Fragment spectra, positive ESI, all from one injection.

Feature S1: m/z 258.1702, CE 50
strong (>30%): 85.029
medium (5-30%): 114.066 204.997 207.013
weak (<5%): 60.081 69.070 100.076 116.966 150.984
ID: Ion formula C13H24NO4+; adduct and structure open. Class: Fatty Acyls. (p = 1.00).

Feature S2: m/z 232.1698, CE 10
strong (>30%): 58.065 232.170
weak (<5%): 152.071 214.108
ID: Ion formula C15H22NO+; adduct and structure open. (p = 0.99).
Candidates for C15H23NO2 [M+H-H2O]+, with the chance of each: 0.30 N,O-Desmethyltramadol, CN(C)CC1CCCCC1(O)c1cccc(O)c1; 0.70 none of these

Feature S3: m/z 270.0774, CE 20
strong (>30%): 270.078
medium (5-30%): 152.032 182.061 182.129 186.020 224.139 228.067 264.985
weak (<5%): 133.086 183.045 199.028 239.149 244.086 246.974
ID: Peaks explained: 228.067 C8H15NNaO3S+, 186.020 C5H9NNaO3S+, 183.045 C7H12NaO2S+, 182.061 C7H13NNaOS+, 152.032 C5H7NNaO3+, 133.086 C6H13O3+. C10H17NNaO4S+; most likely C10H17NO4S as [M+Na]+. No structure assigned. Class: Carboxylic acids and derivatives. (p = 0.97).

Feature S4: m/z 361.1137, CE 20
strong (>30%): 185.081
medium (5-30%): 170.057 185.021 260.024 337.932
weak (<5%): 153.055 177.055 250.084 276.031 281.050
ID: C15H21O10+; most likely C15H20O10 as [M+H]+. No structure assigned. Class: Organooxygen compounds. (p = 0.95).

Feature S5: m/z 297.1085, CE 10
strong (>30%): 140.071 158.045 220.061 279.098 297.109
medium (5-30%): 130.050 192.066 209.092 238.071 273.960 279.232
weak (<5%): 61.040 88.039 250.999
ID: Assigned ions: 158.045 C6H8NO4+, 140.071 C7H10NO2+. C13H17N2O6+; most likely C13H16N2O6 as [M+H]+. No structure assigned. Class: Carboxylic acids and derivatives. (p = 0.97).

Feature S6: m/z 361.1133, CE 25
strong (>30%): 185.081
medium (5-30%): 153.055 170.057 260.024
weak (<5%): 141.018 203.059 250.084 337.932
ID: C15H21O10+; most likely C15H20O10 as [M+H]+. No structure assigned. Class: Organooxygen compounds. (p = 0.96).

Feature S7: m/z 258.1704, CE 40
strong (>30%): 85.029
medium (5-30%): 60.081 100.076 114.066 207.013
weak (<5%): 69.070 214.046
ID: Ion formula C13H24NO4+; adduct and structure open. Class: Fatty Acyls. (p = 1.00).

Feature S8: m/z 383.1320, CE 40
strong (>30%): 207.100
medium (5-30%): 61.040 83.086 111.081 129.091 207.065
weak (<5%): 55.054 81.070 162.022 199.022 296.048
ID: Assigned ions: 207.100 C10H16NaO3+, 129.091 C7H13O2+, 111.081 C7H11O+, 83.086 C6H11+. C16H24NaO9+; most likely C16H24O9 as [M+Na]+. No structure assigned. (p = 0.94).
Candidates for C16H24O9 [M+Na]+, with the chance of each: 0.11 CC(=CC1C(C(=O)OC2OC(C(=O)O)C(O)C(O)C2O)C1(C)C)CO; 0.89 none of these

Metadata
Organism listed for the study: Homo sapiens
Dataset: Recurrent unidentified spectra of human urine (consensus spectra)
